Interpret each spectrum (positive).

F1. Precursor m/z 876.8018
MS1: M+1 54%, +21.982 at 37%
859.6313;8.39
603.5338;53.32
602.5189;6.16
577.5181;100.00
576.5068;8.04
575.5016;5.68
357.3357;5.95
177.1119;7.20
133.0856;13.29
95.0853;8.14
Level 3: TG 52:2 | C55H102O6 | [M+NH4]+. Retention 14.5 min. Energy setting: 35.
Annotated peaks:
  95.0853: C7H11+
  357.3357: C22H45O3+
  575.5016: C37H67O4+
  577.5181: C37H69O4+
  603.5338: C39H71O4+

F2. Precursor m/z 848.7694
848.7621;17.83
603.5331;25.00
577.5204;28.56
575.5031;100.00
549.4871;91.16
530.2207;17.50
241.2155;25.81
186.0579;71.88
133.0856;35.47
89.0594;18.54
Best ion formula, uncertain: C53H102NO6+. Retention 14.5 min. Energy setting: 35.
Annotated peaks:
  241.2155: C15H29O2+
  549.4871: C35H65O4+
  575.5031: C37H67O4+
  603.5331: C39H71O4+
  848.7621: C53H102NO6+ precursor

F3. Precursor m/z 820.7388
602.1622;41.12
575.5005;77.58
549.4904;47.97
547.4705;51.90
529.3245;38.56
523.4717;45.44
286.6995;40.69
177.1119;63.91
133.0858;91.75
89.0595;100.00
[M+NH4]+ of TG 48:2, C51H94O6 (rule-based lipid annotation). Retention 14.5 min. Energy setting: 35.
Annotated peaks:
  523.4717: C33H63O4+
  547.4705: C35H63O4+
  575.5005: C37H67O4+

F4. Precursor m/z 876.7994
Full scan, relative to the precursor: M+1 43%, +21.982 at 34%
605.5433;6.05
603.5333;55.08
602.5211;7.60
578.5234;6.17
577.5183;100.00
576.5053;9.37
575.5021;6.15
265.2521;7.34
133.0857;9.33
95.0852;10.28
Level 3: TG 52:2 | C55H102O6 | [M+NH4]+. Retention 14.5 min. Energy setting: 35.
Annotated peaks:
  95.0852: C7H11+
  265.2521: C18H33O+
  575.5021: C37H67O4+
  577.5183: C37H69O4+
  603.5333: C39H71O4+

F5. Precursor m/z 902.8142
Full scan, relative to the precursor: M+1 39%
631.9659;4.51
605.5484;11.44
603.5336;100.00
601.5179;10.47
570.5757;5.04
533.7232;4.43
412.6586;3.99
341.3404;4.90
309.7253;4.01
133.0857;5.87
[M+NH4]+ of TG 54:3, C57H104O6 (rule-based lipid annotation). Retention 14.5 min. Energy setting: 35.
Annotated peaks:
  341.3404: C22H45O2+
  601.5179: C39H69O4+
  603.5336: C39H71O4+
  605.5484: C39H73O4+

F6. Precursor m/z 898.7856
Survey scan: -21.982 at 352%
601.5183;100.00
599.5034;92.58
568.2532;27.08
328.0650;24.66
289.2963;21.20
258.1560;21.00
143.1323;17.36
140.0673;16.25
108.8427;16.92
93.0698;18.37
C57H104NO6+; most likely C57H100O6 as [M+NH4]+. No structure assigned. Retention 14.6 min. Energy setting: 35.
Annotated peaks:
  93.0698: C7H9+
  599.5034: C39H67O4+
  601.5183: C39H69O4+

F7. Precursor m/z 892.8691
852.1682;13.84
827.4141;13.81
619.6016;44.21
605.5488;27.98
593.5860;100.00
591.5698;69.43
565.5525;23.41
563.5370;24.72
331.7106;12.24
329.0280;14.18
Best ion formula, uncertain: C57H114NO5+. Retention 14.6 min. Energy setting: 35.
Annotated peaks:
  563.5370: C37H71O3+
  565.5525: C37H73O3+
  591.5698: C39H75O3+
  593.5860: C39H77O3+
  619.6016: C41H79O3+

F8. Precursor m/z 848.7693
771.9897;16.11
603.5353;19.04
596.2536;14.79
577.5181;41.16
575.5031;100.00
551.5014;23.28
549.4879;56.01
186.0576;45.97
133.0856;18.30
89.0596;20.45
Best ion formula, uncertain: C53H102NO6+. Retention 14.6 min. Energy setting: 35.
Annotated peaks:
  549.4879: C35H65O4+
  551.5014: C35H67O4+
  575.5031: C37H67O4+
  577.5181: C37H69O4+
  603.5353: C39H71O4+

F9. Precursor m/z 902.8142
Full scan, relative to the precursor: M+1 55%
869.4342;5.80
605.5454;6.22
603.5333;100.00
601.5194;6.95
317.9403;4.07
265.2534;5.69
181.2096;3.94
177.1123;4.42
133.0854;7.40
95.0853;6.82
Lipid: TG 54:3 (C57H104O6, [M+NH4]+). Retention 14.6 min. Energy setting: 35.
Annotated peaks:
  95.0853: C7H11+
  601.5194: C39H69O4+
  603.5333: C39H71O4+

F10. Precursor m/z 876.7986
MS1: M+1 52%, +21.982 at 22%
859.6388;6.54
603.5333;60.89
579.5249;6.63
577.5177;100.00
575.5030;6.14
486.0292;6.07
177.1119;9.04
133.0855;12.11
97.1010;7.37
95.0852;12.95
[M+NH4]+ of TG 52:2, C55H102O6 (rule-based lipid annotation). Retention 14.6 min. Energy setting: 35.
Annotated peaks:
  95.0852: C7H11+
  97.1010: C7H13+
  575.5030: C37H67O4+
  577.5177: C37H69O4+
  603.5333: C39H71O4+

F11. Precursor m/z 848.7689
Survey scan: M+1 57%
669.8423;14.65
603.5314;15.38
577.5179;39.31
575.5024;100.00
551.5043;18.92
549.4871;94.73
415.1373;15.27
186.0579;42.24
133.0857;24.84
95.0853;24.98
Level 3: TG 50:2 | C53H98O6 | [M+NH4]+. Retention 14.6 min. Energy setting: 35.
Annotated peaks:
  95.0853: C7H11+
  549.4871: C35H65O4+
  575.5024: C37H67O4+
  577.5179: C37H69O4+
  603.5314: C39H71O4+

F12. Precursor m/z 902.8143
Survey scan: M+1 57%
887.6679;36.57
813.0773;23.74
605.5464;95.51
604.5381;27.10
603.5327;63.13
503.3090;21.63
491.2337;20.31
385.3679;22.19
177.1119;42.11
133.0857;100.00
Level 3: TG 54:3 | C57H104O6 | [M+NH4]+. Retention 14.7 min. Energy setting: 35.
Annotated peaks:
  385.3679: C24H49O3+
  603.5327: C39H71O4+
  605.5464: C39H73O4+

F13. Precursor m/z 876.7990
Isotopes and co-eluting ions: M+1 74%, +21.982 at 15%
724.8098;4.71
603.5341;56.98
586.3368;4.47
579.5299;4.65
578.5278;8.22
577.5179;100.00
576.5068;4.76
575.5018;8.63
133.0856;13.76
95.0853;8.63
Level 3: TG 52:2 | C55H102O6 | [M+NH4]+. Retention 14.7 min. Energy setting: 35.
Annotated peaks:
  95.0853: C7H11+
  575.5018: C37H67O4+
  577.5179: C37H69O4+
  603.5341: C39H71O4+

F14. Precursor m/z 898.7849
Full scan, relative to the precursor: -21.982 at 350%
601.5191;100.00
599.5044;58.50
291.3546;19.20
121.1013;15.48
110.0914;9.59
Best ion formula, uncertain: C57H104NO6+. Retention 14.7 min. Energy setting: 35.
Annotated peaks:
  121.1013: C9H13+
  601.5191: C39H69O4+

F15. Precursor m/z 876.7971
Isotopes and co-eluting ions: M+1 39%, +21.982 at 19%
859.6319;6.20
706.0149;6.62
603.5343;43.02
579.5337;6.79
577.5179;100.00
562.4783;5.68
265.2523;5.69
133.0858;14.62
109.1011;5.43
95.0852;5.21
triacylglycerol; TG 52:2; C55H102O6; [M+NH4]+. Retention 14.7 min. Energy setting: 35.
Annotated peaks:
  95.0852: C7H11+
  109.1011: C8H13+
  265.2523: C18H33O+
  577.5179: C37H69O4+
  579.5337: C37H71O4+
  603.5343: C39H71O4+

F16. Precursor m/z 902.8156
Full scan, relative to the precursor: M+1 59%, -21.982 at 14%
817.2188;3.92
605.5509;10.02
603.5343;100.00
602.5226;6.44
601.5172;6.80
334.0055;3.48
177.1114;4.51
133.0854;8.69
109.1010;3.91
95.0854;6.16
[M+NH4]+ of TG 54:3, C57H104O6 (rule-based lipid annotation). Retention 14.7 min. Energy setting: 35.
Annotated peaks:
  95.0854: C7H11+
  601.5172: C39H69O4+
  603.5343: C39H71O4+
  605.5509: C39H73O4+

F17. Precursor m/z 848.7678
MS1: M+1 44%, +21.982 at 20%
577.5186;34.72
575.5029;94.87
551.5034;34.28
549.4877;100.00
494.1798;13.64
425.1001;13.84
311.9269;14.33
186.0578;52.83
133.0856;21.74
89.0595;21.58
triacylglycerol; TG 50:2; C53H98O6; [M+NH4]+. Retention 14.7 min. Energy setting: 35.
Annotated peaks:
  549.4877: C35H65O4+
  551.5034: C35H67O4+
  575.5029: C37H67O4+
  577.5186: C37H69O4+

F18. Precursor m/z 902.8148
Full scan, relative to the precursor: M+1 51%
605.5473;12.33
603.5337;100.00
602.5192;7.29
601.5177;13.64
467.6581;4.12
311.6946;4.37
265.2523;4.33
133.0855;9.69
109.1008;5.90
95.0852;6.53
Level 3: TG 54:3 | C57H104O6 | [M+NH4]+. Retention 14.8 min. Energy setting: 35.
Annotated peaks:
  95.0852: C7H11+
  109.1008: C8H13+
  265.2523: C18H33O+
  601.5177: C39H69O4+
  603.5337: C39H71O4+
  605.5473: C39H73O4+

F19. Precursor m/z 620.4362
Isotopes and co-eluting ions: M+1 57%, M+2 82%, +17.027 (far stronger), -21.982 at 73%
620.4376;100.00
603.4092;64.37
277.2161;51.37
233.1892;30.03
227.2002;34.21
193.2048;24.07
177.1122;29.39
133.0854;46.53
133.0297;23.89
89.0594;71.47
Ion formula C32H62NO10+; adduct and structure open. Retention 14.8 min. Energy setting: 35.
Annotated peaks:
  89.0594: C4H9O2+
  133.0854: C6H13O3+
  177.1122: C8H17O4+
  227.2002: C14H27O2+
  233.1892: C16H25O+
  277.2161: C18H29O2+
  603.4092: C32H59O10+
  620.4376: C32H62NO10+ precursor

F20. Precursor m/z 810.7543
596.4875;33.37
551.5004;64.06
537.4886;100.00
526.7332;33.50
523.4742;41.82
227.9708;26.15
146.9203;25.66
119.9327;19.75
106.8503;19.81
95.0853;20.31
triacylglycerol; TG 47:0; C50H96O6; [M+NH4]+. Retention 14.8 min. Energy setting: 35.
Annotated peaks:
  95.0853: C7H11+
  551.5004: C35H67O4+

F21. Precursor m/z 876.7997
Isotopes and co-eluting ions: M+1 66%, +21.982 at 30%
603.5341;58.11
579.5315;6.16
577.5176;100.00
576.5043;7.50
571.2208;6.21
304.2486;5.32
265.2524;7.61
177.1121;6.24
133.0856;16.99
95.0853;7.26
Lipid: TG 52:2 (C55H102O6, [M+NH4]+). Only the total of carbons and double bonds is known. Retention 14.8 min. Energy setting: 35.
Annotated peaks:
  95.0853: C7H11+
  265.2524: C18H33O+
  304.2486: C16H34NO4+
  577.5176: C37H69O4+
  579.5315: C37H71O4+
  603.5341: C39H71O4+

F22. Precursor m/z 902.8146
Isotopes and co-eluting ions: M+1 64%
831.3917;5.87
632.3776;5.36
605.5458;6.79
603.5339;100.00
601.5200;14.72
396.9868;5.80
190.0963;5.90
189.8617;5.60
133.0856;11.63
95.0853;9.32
Lipid: TG 54:3 (C57H104O6, [M+NH4]+). Retention 14.8 min. Energy setting: 35.
Annotated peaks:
  95.0853: C7H11+
  603.5339: C39H71O4+

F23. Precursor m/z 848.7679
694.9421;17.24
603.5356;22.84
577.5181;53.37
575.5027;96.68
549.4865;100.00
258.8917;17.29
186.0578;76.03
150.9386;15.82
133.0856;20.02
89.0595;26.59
Best ion formula, uncertain: C53H102NO6+. Retention 14.8 min. Energy setting: 35.
Annotated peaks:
  549.4865: C35H65O4+
  575.5027: C37H67O4+
  577.5181: C37H69O4+

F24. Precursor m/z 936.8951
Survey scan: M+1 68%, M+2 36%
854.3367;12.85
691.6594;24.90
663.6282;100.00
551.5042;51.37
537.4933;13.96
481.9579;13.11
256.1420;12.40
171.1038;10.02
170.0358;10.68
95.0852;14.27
Level 3: TG 56:0 | C59H114O6 | [M+NH4]+. Retention 14.8 min. Energy setting: 35.
Annotated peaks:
  95.0852: C7H11+
  171.1038: C12H13N+•
  663.6282: C43H83O4+
  691.6594: C45H87O4+

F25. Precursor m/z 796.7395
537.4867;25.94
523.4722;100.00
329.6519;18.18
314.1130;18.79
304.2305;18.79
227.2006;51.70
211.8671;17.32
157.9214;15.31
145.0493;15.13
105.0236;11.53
Lipid: TG 46:0 (C49H94O6, [M+NH4]+). Retention 14.9 min. Energy setting: 35.
Annotated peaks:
  145.0493: C6H9O4+
  227.2006: C14H27O2+
  523.4722: C33H63O4+
  537.4867: C34H65O4+

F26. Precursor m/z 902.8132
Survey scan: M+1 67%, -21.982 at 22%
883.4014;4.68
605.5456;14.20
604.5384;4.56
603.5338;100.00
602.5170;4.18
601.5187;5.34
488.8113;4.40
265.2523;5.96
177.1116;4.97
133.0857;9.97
Level 3: TG 54:3 | C57H104O6 | [M+NH4]+. Retention 14.9 min. Energy setting: 35.
Annotated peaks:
  265.2523: C18H33O+
  601.5187: C39H69O4+
  603.5338: C39H71O4+

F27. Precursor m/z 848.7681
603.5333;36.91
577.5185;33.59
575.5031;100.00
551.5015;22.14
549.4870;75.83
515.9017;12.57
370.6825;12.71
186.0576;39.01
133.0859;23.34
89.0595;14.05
Best ion formula, uncertain: C53H102NO6+. Retention 14.9 min. Energy setting: 35.
Annotated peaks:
  549.4870: C35H65O4+
  551.5015: C35H67O4+
  575.5031: C37H67O4+
  577.5185: C37H69O4+
  603.5333: C39H71O4+

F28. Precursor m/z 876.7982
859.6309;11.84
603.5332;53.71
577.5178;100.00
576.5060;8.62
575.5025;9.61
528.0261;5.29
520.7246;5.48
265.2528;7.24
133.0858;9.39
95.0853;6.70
Best ion formula, uncertain: C55H106NO6+. Retention 14.9 min. Energy setting: 35.
Annotated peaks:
  95.0853: C7H11+
  265.2528: C18H33O+
  575.5025: C37H67O4+
  577.5178: C37H69O4+
  603.5332: C39H71O4+

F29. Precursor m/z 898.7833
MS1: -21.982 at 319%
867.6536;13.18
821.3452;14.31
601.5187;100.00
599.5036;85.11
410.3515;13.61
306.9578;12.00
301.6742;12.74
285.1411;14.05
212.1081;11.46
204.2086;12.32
Best ion formula, uncertain: C57H104NO6+. Retention 14.9 min. Energy setting: 35.
Annotated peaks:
  599.5036: C39H67O4+
  601.5187: C39H69O4+

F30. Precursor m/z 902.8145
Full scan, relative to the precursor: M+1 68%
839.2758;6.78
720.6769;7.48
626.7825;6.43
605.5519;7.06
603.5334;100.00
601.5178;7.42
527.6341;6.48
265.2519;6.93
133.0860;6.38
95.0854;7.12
triacylglycerol; TG 54:3; C57H104O6; [M+NH4]+. Retention 14.9 min. Energy setting: 35.
Annotated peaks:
  95.0854: C7H11+
  265.2519: C18H33O+
  601.5178: C39H69O4+
  603.5334: C39H71O4+

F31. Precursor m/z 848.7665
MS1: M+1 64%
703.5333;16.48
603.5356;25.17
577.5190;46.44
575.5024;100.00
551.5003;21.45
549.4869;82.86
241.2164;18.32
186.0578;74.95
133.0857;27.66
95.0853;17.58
Lipid: TG 50:2 (C53H98O6, [M+NH4]+). Retention 15.0 min. Energy setting: 35.
Annotated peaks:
  95.0853: C7H11+
  241.2164: C15H29O2+
  549.4869: C35H65O4+
  551.5003: C35H67O4+
  575.5024: C37H67O4+
  577.5190: C37H69O4+

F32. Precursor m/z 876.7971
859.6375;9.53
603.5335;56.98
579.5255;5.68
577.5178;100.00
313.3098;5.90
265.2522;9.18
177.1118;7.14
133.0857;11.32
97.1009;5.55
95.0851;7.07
C55H106NO6+; most likely C55H102O6 as [M+NH4]+. No structure assigned. Class: Glycerolipids. Retention 15.0 min. Energy setting: 35.
Annotated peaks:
  95.0851: C7H11+
  97.1009: C7H13+
  265.2522: C18H33O+
  313.3098: C20H41O2+
  577.5178: C37H69O4+
  603.5335: C39H71O4+

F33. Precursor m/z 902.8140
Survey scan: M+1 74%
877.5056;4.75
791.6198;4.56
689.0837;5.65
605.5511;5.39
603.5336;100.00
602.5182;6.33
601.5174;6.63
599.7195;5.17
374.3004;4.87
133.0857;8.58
Level 3: TG 54:3 | C57H104O6 | [M+NH4]+. Retention 15.0 min. Energy setting: 35.
Annotated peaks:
  601.5174: C39H69O4+
  603.5336: C39H71O4+

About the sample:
Sample origin: Homo sapiens
Mass spectrometer: Obitrap ID-X Tribrid
Clinical group: deceased body donor
Decomposition stage: Fresh
Material: tibial bone
Time: 2-10 days (fresh, pre-placement)
Method: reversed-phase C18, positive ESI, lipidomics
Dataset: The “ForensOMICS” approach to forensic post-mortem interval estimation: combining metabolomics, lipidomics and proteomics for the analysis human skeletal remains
